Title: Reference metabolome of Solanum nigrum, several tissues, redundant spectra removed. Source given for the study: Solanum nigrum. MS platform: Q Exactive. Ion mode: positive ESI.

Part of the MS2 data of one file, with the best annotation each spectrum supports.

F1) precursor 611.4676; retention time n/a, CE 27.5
pic 611.4670 intensité 100.0 <C39H63O5+ precursor>, pic 131.0858 intensité 17.1 <C10H11+>, pic 119.0859 intensité 17.4 <C9H11+>, pic 105.0704 intensité 19.4 <C8H9+>, pic 95.0862 intensité 19.6 <C7H11+>, pic 93.0705 intensité 24.5 <C7H9+>, pic 91.0549 intensité 20.6 <C7H7+>, pic 81.0706 intensité 30.7 <C6H9+>, pic 79.0550 intensité 21.2 <C6H7+>, pic 67.0551 intensité 29.2 <C5H7+>
Annotation?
Ion formula C39H63O5+; adduct and structure open. Confidence 0.99.

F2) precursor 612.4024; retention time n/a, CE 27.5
pic 612.4011 intensité 41.3 <C33H59NO7P+ precursor>, pic 594.3905 intensité 6.7, pic 300.1360 intensité 62.7 <C14H23NO4P+>, pic 220.1697 intensité 93.7 <C14H22NO+>, pic 202.1591 intensité 100.0 <C14H20N+>, pic 176.1435 intensité 21.9 <C12H18N+>, pic 158.0963 intensité 4.5 <C11H12N+>, pic 144.0809 intensité 11.0 <C10H10N+>, pic 125.0001 intensité 4.8 <C2H6O4P+>, pic 118.0656 intensité 4.1 <C8H8N+>
Best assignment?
Formula C33H58NO7P ([M+H]+), rings plus double bonds: 6. No structure assigned.

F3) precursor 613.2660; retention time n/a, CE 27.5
pic 613.2661 intensité 100.0 <C34H37N4O7+ precursor>, pic 581.2401 intensité 45.8 <C33H33N4O6+>, pic 553.2451 intensité 56.6 <C32H33N4O5+>, pic 535.2357 intensité 12.0 <C32H31N4O4+>, pic 465.1863 intensité 7.9 <C32H23N3O+•>, pic 327.1328 intensité 6.7 <C15H21NO7+•>, pic 267.1137 intensité 6.2 <C16H15N2O2+>, pic 243.1130 intensité 13.8 <C14H15N2O2+>, pic 79.0549 intensité 6.3 <C6H7+>, pic 67.0551 intensité 6.6 <C5H7+>
What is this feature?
Likely formula C34H36N4O7 ([M+H]+, ion C34H37N4O7+). Likely class: Tetrapyrroles and derivatives. Confidence 0.90.

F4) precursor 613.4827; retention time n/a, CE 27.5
pic 613.4828 intensité 100.0 <C39H65O5+ precursor>, pic 145.1013 intensité 16.8 <C11H13+>, pic 131.0858 intensité 17.1 <C10H11+>, pic 119.0859 intensité 17.7 <C9H11+>, pic 105.0704 intensité 17.2 <C8H9+>, pic 95.0862 intensité 16.4 <C7H11+>, pic 93.0705 intensité 15.4 <C7H9+>, pic 81.0706 intensité 25.1 <C6H9+>, pic 79.0550 intensité 13.2 <C6H7+>, pic 67.0551 intensité 24.8 <C5H7+>
What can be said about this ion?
Likely formula C39H64O5 ([M+H]+, ion C39H65O5+). Likely class: Glycerolipids. Confidence 0.96.

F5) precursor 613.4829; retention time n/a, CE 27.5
pic 613.4830 intensité 100.0 <C39H65O5+ precursor>, pic 119.0859 intensité 19.0 <C9H11+>, pic 109.1016 intensité 19.7 <C8H13+>, pic 107.0860 intensité 18.3 <C8H11+>, pic 95.0861 intensité 37.0 <C7H11+>, pic 93.0705 intensité 29.8 <C7H9+>, pic 91.0549 intensité 17.4 <C7H7+>, pic 81.0706 intensité 44.7 <C6H9+>, pic 79.0550 intensité 22.5 <C6H7+>, pic 67.0551 intensité 41.3 <C5H7+>
What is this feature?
Likely formula C39H64O5 ([M+H]+, ion C39H65O5+). Likely class: Glycerolipids. Confidence 0.98.

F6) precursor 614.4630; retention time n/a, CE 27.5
pic 547.4008 intensité 35.5 <C33H55O6+>, pic 529.3891 intensité 74.4 <C33H53O5+>, pic 337.2741 intensité 82.9 <C21H37O3+>, pic 267.1593 intensité 100.0 <C15H23O4+>, pic 95.0862 intensité 42.1 <C7H11+>, pic 95.0498 intensité 30.4 <C6H7O+>, pic 81.0706 intensité 55.5 <C6H9+>, pic 81.0343 intensité 73.9 <C5H5O+>, pic 79.0550 intensité 28.7 <C6H7+>, pic 67.0551 intensité 55.4 <C5H7+>
What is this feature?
Likely formula C34H60O8 ([M+NH4]+, ion C34H64NO8+). Confidence 0.98.

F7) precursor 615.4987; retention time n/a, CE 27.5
pic 615.4986 intensité 100.0 <C39H67O5+ precursor>, pic 119.0859 intensité 17.9 <C9H11+>, pic 105.0704 intensité 16.3 <C8H9+>, pic 95.0861 intensité 24.1 <C7H11+>, pic 93.0705 intensité 21.5 <C7H9+>, pic 91.0549 intensité 14.3 <C7H7+>, pic 81.0706 intensité 27.7 <C6H9+>, pic 79.0549 intensité 16.3 <C6H7+>, pic 69.0707 intensité 15.8 <C5H9+>, pic 67.0551 intensité 28.7 <C5H7+>
Best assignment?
Likely formula C39H66O5 ([M+H]+, ion C39H67O5+). Likely class: Glycerolipids. Confidence 0.95.

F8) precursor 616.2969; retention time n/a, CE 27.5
pic 231.0501 intensité 34.3 <C9H11O7+>, pic 145.0497 intensité 55.9 <C6H9O4+>, pic 127.0393 intensité 100.0 <C6H7O3+>, pic 109.0289 intensité 36.3 <C6H5O2+>, pic 105.0187 intensité 75.0 <C3H5O4+>, pic 97.0290 intensité 69.2 <C5H5O2+>, pic 87.0083 intensité 41.6 <C3H3O3+>, pic 85.0291 intensité 97.1 <C4H5O2+>, pic 81.0342 intensité 34.0 <C5H5O+>, pic 69.0343 intensité 34.2 <C4H5O+>
Identity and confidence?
Likely formula C29H42O13 ([M+NH4]+, ion C29H46NO13+). Likely class: Prenol lipids. Confidence 0.96.

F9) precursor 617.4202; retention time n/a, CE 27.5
pic 617.4211 intensité 100.0 <C40H57O5+ precursor>, pic 599.4099 intensité 31.8 <C40H55O4+>, pic 221.1536 intensité 58.6 <C14H21O2+>, pic 167.1068 intensité 48.0 <C10H15O2+>, pic 151.0757 intensité 33.2 <C9H11O2+>, pic 123.0807 intensité 31.0 <C8H11O+>, pic 121.1015 intensité 45.4 <C9H13+>, pic 119.0858 intensité 41.1 <C9H11+>, pic 105.0703 intensité 48.9 <C8H9+>, pic 93.0705 intensité 45.1 <C7H9+>
Annotation?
Likely formula C40H56O5 ([M+H]+, ion C40H57O5+). Confidence 0.85.

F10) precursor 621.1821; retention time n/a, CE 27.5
pic 433.1136 intensité 9.6 <C21H21O10+>, pic 287.0552 intensité 100.0 <C15H11O6+>, pic 189.0759 intensité 7.8 <C8H13O5+>, pic 129.0549 intensité 20.1 <C6H9O3+>, pic 111.0446 intensité 10.2 <C6H7O2+>, pic 85.0292 intensité 4.3 <C4H5O2+>, pic 83.0499 intensité 10.1 <C5H7O+>, pic 71.0500 intensité 4.0 <C4H7O+>, pic 69.0344 intensité 37.0 <C4H5O+>, pic 55.0551 intensité 2.1
What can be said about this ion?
Likely formula C29H32O15 ([M+H]+, ion C29H33O15+). Likely class: Flavonoids. Confidence 1.00.

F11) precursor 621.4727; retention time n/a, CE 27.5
pic 603.4626 intensité 51.4 <C37H63O6+>, pic 313.2740 intensité 50.9 <C19H37O3+>, pic 291.1958 intensité 100.0 <C18H27O3+>, pic 273.1851 intensité 48.7 <C18H25O2+>, pic 135.0807 intensité 48.0 <C9H11O+>, pic 113.0602 intensité 31.2 <C6H9O2+>, pic 109.0652 intensité 59.9 <C7H9O+>, pic 95.0498 intensité 49.4 <C6H7O+>, pic 81.0706 intensité 38.6 <C6H9+>, pic 67.0551 intensité 50.7 <C5H7+>
Which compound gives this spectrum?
Ion formula C37H65O7+; adduct and structure open. Confidence 0.93.

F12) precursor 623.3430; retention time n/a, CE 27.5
pic 461.2902 intensité 73.7 <C27H41O6+>, pic 443.2796 intensité 100.0 <C27H39O5+>, pic 369.2427 intensité 30.9 <C24H33O3+>, pic 351.2322 intensité 33.0 <C24H31O2+>, pic 131.0857 intensité 32.5 <C10H11+>, pic 129.0701 intensité 27.7 <C10H9+>, pic 105.0704 intensité 28.2 <C8H9+>, pic 91.0548 intensité 38.9 <C7H7+>, pic 81.0706 intensité 32.6 <C6H9+>, pic 67.0551 intensité 36.1 <C5H7+>
Which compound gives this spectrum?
Ion formula C33H51O11+; adduct and structure open. Confidence 0.97.

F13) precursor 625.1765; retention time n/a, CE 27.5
pic 301.0706 intensité 100.0 <C16H13O6+>, pic 286.0471 intensité 3.5, pic 258.0525 intensité 3.7, pic 145.0496 intensité 2.5, pic 127.0393 intensité 2.4, pic 97.0289 intensité 4.2 <C5H5O2+>, pic 91.0396 intensité 4.1 <C3H7O3+>, pic 85.0291 intensité 10.2 <C4H5O2+>, pic 61.0293 intensité 4.8 <C2H5O2+>
What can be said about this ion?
Ion formula C28H33O16+; adduct and structure open. Confidence 1.00.

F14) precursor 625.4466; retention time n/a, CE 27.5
pic 625.4464 intensité 100.0 <C39H61O6+ precursor>, pic 607.4360 intensité 60.5 <C39H59O5+>, pic 105.0704 intensité 55.3 <C8H9+>, pic 95.0861 intensité 38.8 <C7H11+>, pic 93.0705 intensité 47.7 <C7H9+>, pic 91.0548 intensité 47.1 <C7H7+>, pic 81.0706 intensité 54.6 <C6H9+>, pic 79.0549 intensité 43.6 <C6H7+>, pic 69.0707 intensité 47.4 <C5H9+>, pic 67.0551 intensité 49.5 <C5H7+>
Which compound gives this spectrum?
Best ion formula, uncertain: C39H61O6+. Confidence 0.81.

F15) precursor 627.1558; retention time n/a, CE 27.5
pic 303.0498 intensité 100.0 <C15H11O7+>, pic 229.0498 intensité 4.1 <C13H9O4+>, pic 153.0183 intensité 3.1, pic 145.0496 intensité 4.2 <C6H9O4+>, pic 137.0233 intensité 2.6, pic 127.0393 intensité 3.3, pic 97.0289 intensité 5.7 <C5H5O2+>, pic 91.0396 intensité 5.7 <C3H7O3+>, pic 85.0291 intensité 13.3 <C4H5O2+>, pic 61.0293 intensité 7.3 <C2H5O2+>
Which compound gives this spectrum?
[M+H]+ of C27H30O17: Quercetin 3-O-sophoroside, O=c1c(OC2OC(CO)C(O)C(O)C2OC2OC(CO)C(O)C(O)C2O)c(-c2ccc(O)c(O)c2)oc2cc(O)cc(O)c12, or an isomer much like it. Likely class: Flavonoids. Confidence 0.95.
Structure candidates for C27H30O17 [M+H]+, most likely first: 24% q-Gal-glu, O=c1c(OC2OC(CO)C(O)C(O)C2O)c(-c2ccc(O)c(O)c2)oc2cc(OC3OC(CO)C(O)C(O)C3O)cc(O)c12; 7% Quercetin 3-gentiobioside, O=c1c(OC2OC(COC3OC(CO)C(O)C(O)C3O)C(O)C(O)C2O)c(-c2ccc(O)c(O)c2)oc2cc(O)cc(O)c12; 7% Quercetin 3-O-sophoroside, O=c1c(OC2OC(CO)C(O)C(O)C2OC2OC(CO)C(O)C(O)C2O)c(-c2ccc(O)c(O)c2)oc2cc(O)cc(O)c12; 4% Quercetin-3,4'-O-di-beta-glucoside, O=c1c(OC2OC(CO)C(O)C(O)C2O)c(-c2ccc(OC3OC(CO)C(O)C(O)C3O)c(O)c2)oc2cc(O)cc(O)c12; 4% Quercetin 3-beta-laminaribioside, O=c1c(OC2OC(CO)C(O)C(OC3OC(CO)C(O)C(O)C3O)C2O)c(-c2ccc(O)c(O)c2)oc2cc(O)cc(O)c12; 54% other

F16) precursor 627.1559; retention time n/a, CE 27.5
pic 303.0500 intensité 100.0 <C15H11O7+>, pic 229.0498 intensité 4.0 <C13H9O4+>, pic 153.0183 intensité 3.1, pic 145.0498 intensité 3.4, pic 137.0235 intensité 3.7, pic 127.0393 intensité 4.0 <C6H7O3+>, pic 97.0290 intensité 5.8 <C5H5O2+>, pic 91.0396 intensité 6.2 <C3H7O3+>, pic 85.0291 intensité 14.5 <C4H5O2+>, pic 61.0293 intensité 7.0 <C2H5O2+>
Identity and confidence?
[M+H]+ of C27H30O17: Quercetin 3-O-sophoroside, O=c1c(OC2OC(CO)C(O)C(O)C2OC2OC(CO)C(O)C(O)C2O)c(-c2ccc(O)c(O)c2)oc2cc(O)cc(O)c12, or an isomer much like it. Likely class: Flavonoids. Confidence 0.94.
Structure candidates for C27H30O17 [M+H]+, most likely first: 24% q-Gal-glu, O=c1c(OC2OC(CO)C(O)C(O)C2O)c(-c2ccc(O)c(O)c2)oc2cc(OC3OC(CO)C(O)C(O)C3O)cc(O)c12; 7% Quercetin 3-gentiobioside, O=c1c(OC2OC(COC3OC(CO)C(O)C(O)C3O)C(O)C(O)C2O)c(-c2ccc(O)c(O)c2)oc2cc(O)cc(O)c12; 7% Quercetin 3-O-sophoroside, O=c1c(OC2OC(CO)C(O)C(O)C2OC2OC(CO)C(O)C(O)C2O)c(-c2ccc(O)c(O)c2)oc2cc(O)cc(O)c12; 4% Quercetin-3,4'-O-di-beta-glucoside, O=c1c(OC2OC(CO)C(O)C(O)C2O)c(-c2ccc(OC3OC(CO)C(O)C(O)C3O)c(O)c2)oc2cc(O)cc(O)c12; 4% Quercetin 3-beta-laminaribioside, O=c1c(OC2OC(CO)C(O)C(OC3OC(CO)C(O)C(O)C3O)C2O)c(-c2ccc(O)c(O)c2)oc2cc(O)cc(O)c12; 54% other

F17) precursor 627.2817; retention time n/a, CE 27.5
pic 627.2819 intensité 100.0 <C35H39N4O7+ precursor>, pic 595.2552 intensité 35.3 <C34H35N4O6+>, pic 567.2608 intensité 48.4 <C33H35N4O5+>, pic 549.2496 intensité 9.9 <C33H33N4O4+>, pic 535.2325 intensité 5.6 <C29H33N3O7+•>, pic 465.1887 intensité 10.5, pic 327.1348 intensité 4.8 <C18H19N2O4+>, pic 325.1556 intensité 6.7 <C19H21N2O3+>, pic 267.1134 intensité 6.0 <C16H15N2O2+>, pic 243.1132 intensité 17.6 <C14H15N2O2+>
Identity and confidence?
Likely formula C35H38N4O7 ([M+H]+, ion C35H39N4O7+). Likely class: Tetrapyrroles and derivatives. Confidence 0.97.
Structure candidates for C35H38N4O7 [M+H]+, most likely first: 11% C=CC1=C(C)C(=CC2=NC(=C3c4[nH]c(Cc5[nH]c(C=O)c(C)c5CC)c(C)c4C(=O)C3C(=O)OC)C(CCC(=O)O)C2C)NC1=O; 89% other

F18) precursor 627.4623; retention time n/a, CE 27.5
pic 627.4619 intensité 100.0 <C39H63O6+ precursor>, pic 609.4523 intensité 88.3 <C39H61O5+>, pic 105.0704 intensité 63.5 <C8H9+>, pic 95.0861 intensité 54.1 <C7H11+>, pic 93.0705 intensité 74.5 <C7H9+>, pic 91.0549 intensité 62.9 <C7H7+>, pic 81.0706 intensité 75.0 <C6H9+>, pic 79.0550 intensité 61.0 <C6H7+>, pic 71.0863 intensité 66.4 <C5H11+>, pic 67.0551 intensité 70.0 <C5H7+>
Best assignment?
Ion formula C39H63O6+; adduct and structure open. Confidence 0.94.

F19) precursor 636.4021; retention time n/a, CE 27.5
pic 636.4028 intensité 5.3 <C35H59NO7P+ precursor>, pic 300.1358 intensité 100.0 <C14H23NO4P+>, pic 220.1696 intensité 9.1 <C14H22NO+>, pic 202.1590 intensité 86.1 <C14H20N+>, pic 176.1434 intensité 10.4 <C12H18N+>, pic 172.1121 intensité 2.4, pic 158.0965 intensité 3.1, pic 144.0808 intensité 7.3 <C10H10N+>, pic 125.0000 intensité 6.7 <C2H6O4P+>, pic 98.9847 intensité 2.3
What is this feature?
Formula C35H58NO7P ([M+H]+), rings plus double bonds: 8. No structure assigned.

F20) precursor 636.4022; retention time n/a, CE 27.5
pic 636.4025 intensité 36.4 <C35H59NO7P+ precursor>, pic 618.3925 intensité 6.0 <C35H57NO6P+>, pic 300.1359 intensité 73.0 <C14H23NO4P+>, pic 220.1696 intensité 87.3 <C14H22NO+>, pic 202.1591 intensité 100.0 <C14H20N+>, pic 176.1435 intensité 20.8 <C12H18N+>, pic 158.0965 intensité 4.8 <C11H12N+>, pic 144.0808 intensité 11.8 <C10H10N+>, pic 124.9999 intensité 7.7 <C2H6O4P+>, pic 118.0654 intensité 4.2 <C8H8N+>
Best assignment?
C35H59NO7P+ fits the precursor and fragments; [M+H]+ of C35H58NO7P. Structure not assigned.

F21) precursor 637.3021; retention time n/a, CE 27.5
pic 637.3028 intensité 100.0 <C37H41N4O6+ precursor>, pic 605.2760 intensité 59.3 <C36H37N4O5+>, pic 573.2496 intensité 17.8 <C35H33N4O4+>, pic 545.2551 intensité 64.5 <C34H33N4O3+>, pic 535.2720 intensité 21.3 <C33H35N4O3+>, pic 517.2594 intensité 7.6 <C32H37O6+>, pic 503.2441 intensité 18.6, pic 485.2365 intensité 10.0, pic 429.2091 intensité 9.0 <C29H25N4+>, pic 421.2386 intensité 9.1
What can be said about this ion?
Likely formula C37H40N4O6 ([M+H]+, ion C37H41N4O6+). Likely class: Tetrapyrroles and derivatives. Confidence 0.97.
Structure candidates for C37H40N4O6 [M+H]+, most likely first: 23% C=Cc1c(C)c2cc3[nH]c(cc4nc(c(CC(=O)OC)c5nc(cc1[nH]2)C(C)=C5C(=O)OC)C(CCC(=O)OC)C4C)c(C)c3C=C; 77% other

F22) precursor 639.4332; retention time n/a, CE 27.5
pic 639.4329 intensité 14.2 <C33H59N4O8+ precursor>, pic 611.4383 intensité 32.7 <C32H59N4O7+>, pic 458.3230 intensité 6.8 <C23H44N3O6+>, pic 327.2280 intensité 13.8 <C17H31N2O4+>, pic 299.2332 intensité 7.3 <C16H31N2O3+>, pic 228.1598 intensité 6.6 <C12H22NO3+>, pic 100.1127 intensité 100.0 <C6H14N+>, pic 86.0971 intensité 20.9 <C5H12N+>, pic 72.0816 intensité 11.6 <C4H10N+>, pic 58.0661 intensité 5.6 <C3H8N+>
What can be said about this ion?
Likely formula C33H58N4O8 ([M+H]+, ion C33H59N4O8+). Likely class: Peptidomimetics. Confidence 0.99.
Structure candidates for C33H58N4O8 [M+H]+, most likely first: 30% Sporidesmolide-I, CC(C)CC1N=C(O)C(C(C)C)N=C(O)C(C(C)C)OC(=O)C(CC(C)C)N(C)C(=O)C(C(C)C)N=C(O)C(C(C)C)OC1=O; 15% CC(C)CC1NC(=O)C(C(C)C)NC(=O)CC(C)COC(=O)C(CC(C)C)N(C)C(=O)C(C(C)C)NC(=O)C(C(C)C)OC1=O; 55% other

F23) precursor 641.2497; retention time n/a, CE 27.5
pic 488.1708 intensité 100.0 <C28H26NO7+>, pic 458.1605 intensité 18.8 <C27H24NO6+>, pic 364.1182 intensité 17.7 <C21H18NO5+>, pic 323.0915 intensité 94.6 <C19H15O5+>, pic 317.0658 intensité 93.0 <C16H13O7+>, pic 282.0889 intensité 22.3 <C17H14O4+•>, pic 263.0705 intensité 25.4 <C17H11O3+>, pic 235.0756 intensité 20.5 <C16H11O2+>, pic 201.0539 intensité 94.7, pic 121.0651 intensité 60.1 <C8H9O+>
What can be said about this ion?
Likely formula C36H36N2O9 ([M+H]+, ion C36H37N2O9+). Confidence 0.95.

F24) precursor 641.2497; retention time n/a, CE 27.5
pic 488.1708 intensité 100.0 <C28H26NO7+>, pic 458.1605 intensité 18.8 <C27H24NO6+>, pic 364.1182 intensité 17.7 <C21H18NO5+>, pic 323.0915 intensité 94.6 <C19H15O5+>, pic 317.0658 intensité 93.0 <C16H13O7+>, pic 282.0889 intensité 22.3 <C17H14O4+•>, pic 263.0705 intensité 25.4 <C17H11O3+>, pic 235.0756 intensité 20.5 <C16H11O2+>, pic 201.0539 intensité 94.7, pic 121.0651 intensité 60.1 <C8H9O+>
Best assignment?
Likely formula C36H36N2O9 ([M+H]+, ion C36H37N2O9+). Confidence 0.95.

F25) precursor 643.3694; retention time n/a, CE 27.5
pic 625.4178 intensité 19.6, pic 481.3163 intensité 100.0 <C27H45O7+>, pic 445.2953 intensité 23.1 <C27H41O5+>, pic 427.2848 intensité 27.7, pic 371.2221 intensité 20.0, pic 319.0711 intensité 54.3, pic 318.0692 intensité 47.6, pic 317.0656 intensité 57.5 <C16H13O7+>, pic 85.0291 intensité 19.5 <C4H5O2+>, pic 81.0706 intensité 19.1 <C6H9+>
Which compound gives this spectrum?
Ion formula C33H55O12+; adduct and structure open. Likely class: Steroids and steroid derivatives. Confidence 0.99.

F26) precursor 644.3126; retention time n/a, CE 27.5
pic 285.1696 intensité 100.0 <C15H25O5+>, pic 211.1330 intensité 17.5 <C12H19O3+>, pic 193.1225 intensité 24.4 <C12H17O2+>, pic 175.1119 intensité 7.4 <C12H15O+>, pic 95.0497 intensité 10.5 <C6H7O+>, pic 91.0549 intensité 10.2 <C7H7+>, pic 85.0291 intensité 15.1 <C4H5O2+>, pic 83.0862 intensité 9.5 <C6H11+>, pic 81.0706 intensité 8.3 <C6H9+>, pic 81.0342 intensité 26.9 <C5H5O+>
Which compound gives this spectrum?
Likely formula C27H46O16 ([M+NH4]+, ion C27H50NO16+). Confidence 0.99.

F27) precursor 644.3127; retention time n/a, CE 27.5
pic 285.1697 intensité 100.0 <C15H25O5+>, pic 267.1593 intensité 15.9 <C15H23O4+>, pic 211.1330 intensité 26.3 <C12H19O3+>, pic 193.1225 intensité 32.8 <C12H17O2+>, pic 175.1121 intensité 8.4 <C12H15O+>, pic 95.0498 intensité 11.1 <C6H7O+>, pic 91.0549 intensité 9.5 <C7H7+>, pic 85.0291 intensité 15.3 <C4H5O2+>, pic 83.0862 intensité 10.7 <C6H11+>, pic 81.0342 intensité 29.5 <C5H5O+>
Best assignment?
Likely formula C27H46O16 ([M+NH4]+, ion C27H50NO16+). Confidence 0.99.

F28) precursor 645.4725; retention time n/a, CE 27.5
pic 627.4619 intensité 74.5 <C39H63O6+>, pic 351.2531 intensité 53.3 <C21H35O4+>, pic 277.2163 intensité 70.9 <C18H29O2+>, pic 179.1432 intensité 100.0 <C12H19O+>, pic 95.0861 intensité 33.4 <C7H11+>, pic 93.0705 intensité 57.9 <C7H9+>, pic 81.0706 intensité 48.9 <C6H9+>, pic 79.0549 intensité 48.1 <C6H7+>, pic 71.0863 intensité 38.3 <C5H11+>, pic 67.0551 intensité 42.7 <C5H7+>
Best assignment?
Likely formula C39H64O7 ([M+H]+, ion C39H65O7+). Confidence 0.81.

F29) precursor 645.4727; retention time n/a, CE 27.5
pic 627.4622 intensité 88.1 <C39H63O6+>, pic 351.2533 intensité 78.5 <C21H35O4+>, pic 277.2163 intensité 100.0 <C18H29O2+>, pic 179.1431 intensité 98.4 <C12H19O+>, pic 95.0861 intensité 59.7 <C7H11+>, pic 93.0705 intensité 83.6 <C7H9+>, pic 81.0706 intensité 92.8 <C6H9+>, pic 79.0550 intensité 66.8 <C6H7+>, pic 71.0863 intensité 58.8 <C5H11+>, pic 67.0551 intensité 75.3 <C5H7+>
Annotation?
Likely formula C39H64O7 ([M+H]+, ion C39H65O7+). Confidence 0.81.

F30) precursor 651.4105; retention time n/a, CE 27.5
pic 633.4001 intensité 44.6 <C36H57O9+>, pic 229.1435 intensité 49.7 <C12H21O4+>, pic 119.0860 intensité 33.1 <C9H11+>, pic 109.1017 intensité 69.6 <C8H13+>, pic 105.0704 intensité 36.8 <C8H9+>, pic 95.0862 intensité 39.2 <C7H11+>, pic 93.0704 intensité 37.7 <C7H9+>, pic 81.0706 intensité 65.9 <C6H9+>, pic 79.0550 intensité 35.2 <C6H7+>, pic 67.0551 intensité 100.0 <C5H7+>
What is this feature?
Ion formula C36H59O10+; adduct and structure open. Confidence 0.99.

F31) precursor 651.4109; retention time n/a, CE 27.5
pic 633.4003 intensité 44.3 <C36H57O9+>, pic 229.1432 intensité 38.8 <C12H21O4+>, pic 109.1017 intensité 71.7 <C8H13+>, pic 95.0861 intensité 48.9 <C7H11+>, pic 93.0706 intensité 40.6 <C7H9+>, pic 81.0706 intensité 58.5 <C6H9+>, pic 81.0344 intensité 43.2 <C5H5O+>, pic 79.0551 intensité 32.1 <C6H7+>, pic 67.0551 intensité 100.0 <C5H7+>, pic 55.0552 intensité 30.5 <C4H7+>
What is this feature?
Ion formula C36H59O10+; adduct and structure open. Confidence 0.99.

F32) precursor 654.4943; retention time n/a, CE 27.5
pic 619.4579 intensité 44.3 <C37H63O7+>, pic 601.4460 intensité 40.6 <C37H61O6+>, pic 311.2584 intensité 100.0 <C19H35O3+>, pic 291.1955 intensité 50.6 <C18H27O3+>, pic 97.1018 intensité 44.9 <C7H13+>, pic 83.0863 intensité 42.4 <C6H11+>, pic 81.0706 intensité 58.0 <C6H9+>, pic 69.0707 intensité 44.5 <C5H9+>, pic 67.0551 intensité 32.4 <C5H7+>, pic 55.0551 intensité 54.8 <C4H7+>
What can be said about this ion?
Likely formula C37H64O8 ([M+NH4]+, ion C37H68NO8+). Confidence 0.94.

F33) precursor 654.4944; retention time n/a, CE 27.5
pic 505.3894 intensité 58.8 <C31H53O5+>, pic 311.2584 intensité 71.6 <C19H35O3+>, pic 97.0654 intensité 92.4 <C6H9O+>, pic 93.0705 intensité 42.6 <C7H9+>, pic 83.0862 intensité 46.7 <C6H11+>, pic 81.0706 intensité 51.0 <C6H9+>, pic 79.0550 intensité 57.8 <C6H7+>, pic 69.0707 intensité 100.0 <C5H9+>, pic 67.0551 intensité 53.3 <C5H7+>, pic 55.0552 intensité 53.4 <C4H7+>
Which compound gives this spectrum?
Likely formula C37H64O8 ([M+NH4]+, ion C37H68NO8+). Confidence 0.96.

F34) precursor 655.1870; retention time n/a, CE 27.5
pic 331.0812 intensité 100.0 <C17H15O7+>, pic 316.0579 intensité 11.6 <C16H12O7+•>, pic 288.0630 intensité 3.2, pic 243.0653 intensité 2.6 <C14H11O4+>, pic 167.0340 intensité 6.4 <C8H7O4+>, pic 145.0496 intensité 2.7 <C6H9O4+>, pic 97.0289 intensité 5.1 <C5H5O2+>, pic 91.0396 intensité 4.3, pic 85.0291 intensité 10.9 <C4H5O2+>, pic 61.0293 intensité 5.6
What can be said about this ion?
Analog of Ombuoside (COc1cc(O)c2c(=O)c(OC3OC(COC4OC(C)C(O)C(O)C4O)C(O)C(O)C3O)c(-c3ccc(OC)c(O)c3)oc2c1); mass difference +15.9949, +O. Ion C29H35O17+, neutral C29H34O17. Most simply an extra oxygen (hydroxylated or oxidized form), position undetermined. Treat the relationship as a lead only.

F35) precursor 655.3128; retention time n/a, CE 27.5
pic 655.3127 intensité 100.0 <C37H43N4O7+ precursor>, pic 609.2705 intensité 10.7 <C35H37N4O6+>, pic 595.2933 intensité 8.9 <C35H39N4O5+>, pic 549.2505 intensité 15.2 <C33H33N4O4+>, pic 521.2575 intensité 11.2, pic 462.2043 intensité 4.5 <C26H28N3O5+>, pic 435.2184 intensité 8.3, pic 434.2137 intensité 3.7 <C30H28NO2+>, pic 433.2047 intensité 4.3, pic 407.2247 intensité 3.1 <C27H27N4+>
What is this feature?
Likely formula C37H42N4O7 ([M+H]+, ion C37H43N4O7+). Likely class: Tetrapyrroles and derivatives. Confidence 0.91.

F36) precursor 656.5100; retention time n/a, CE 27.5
pic 505.3888 intensité 41.9, pic 465.3578 intensité 34.2 <C28H49O5+>, pic 311.2581 intensité 100.0 <C19H35O3+>, pic 229.1437 intensité 34.2 <C12H21O4+>, pic 97.1018 intensité 33.6 <C7H13+>, pic 83.0862 intensité 39.6 <C6H11+>, pic 81.0706 intensité 44.2 <C6H9+>, pic 69.0707 intensité 45.2 <C5H9+>, pic 67.0551 intensité 58.3 <C5H7+>, pic 55.0551 intensité 38.0 <C4H7+>
What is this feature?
Likely formula C37H66O8 ([M+NH4]+, ion C37H70NO8+). Likely class: Fatty Acyls. Confidence 0.98.

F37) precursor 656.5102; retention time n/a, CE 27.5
pic 507.4051 intensité 60.4 <C31H55O5+>, pic 313.2740 intensité 81.8 <C19H37O3+>, pic 97.0654 intensité 100.0 <C6H9O+>, pic 95.0862 intensité 57.0 <C7H11+>, pic 91.0549 intensité 43.2 <C7H7+>, pic 81.0706 intensité 72.6 <C6H9+>, pic 79.0550 intensité 53.9 <C6H7+>, pic 69.0708 intensité 58.5 <C5H9+>, pic 67.0551 intensité 70.4 <C5H7+>, pic 57.0708 intensité 55.1 <C4H9+>
Which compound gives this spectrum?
Likely formula C37H66O8 ([M+NH4]+, ion C37H70NO8+). Likely class: Fatty Acyls. Confidence 0.99.
Structure candidates for C37H66O8 [M+NH4]+, most likely first: 8% CCCCCCCCCCCCCCCC(=O)OCC(O)COC(=O)CC=CCC1C(O)CC(O)C1C=CC(O)CCCCC; 4% Bullatalicin, CCCCCCCCCCC(O)C1CCC(C(O)CCC(O)C2CCC(CCCCCCCC(O)CC3=CC(C)OC3=O)O2)O1; 88% other

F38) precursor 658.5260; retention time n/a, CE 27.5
pic 507.4047 intensité 27.0, pic 467.3733 intensité 39.8 <C28H51O5+>, pic 313.2736 intensité 100.0 <C19H37O3+>, pic 229.1435 intensité 56.2 <C12H21O4+>, pic 109.1016 intensité 50.1 <C8H13+>, pic 95.0860 intensité 33.7 <C7H11+>, pic 81.0706 intensité 51.0 <C6H9+>, pic 69.0707 intensité 26.2 <C5H9+>, pic 67.0551 intensité 69.4 <C5H7+>, pic 57.0708 intensité 39.9 <C4H9+>
What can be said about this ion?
Likely formula C37H68O8 ([M+NH4]+, ion C37H72NO8+). Confidence 0.93.
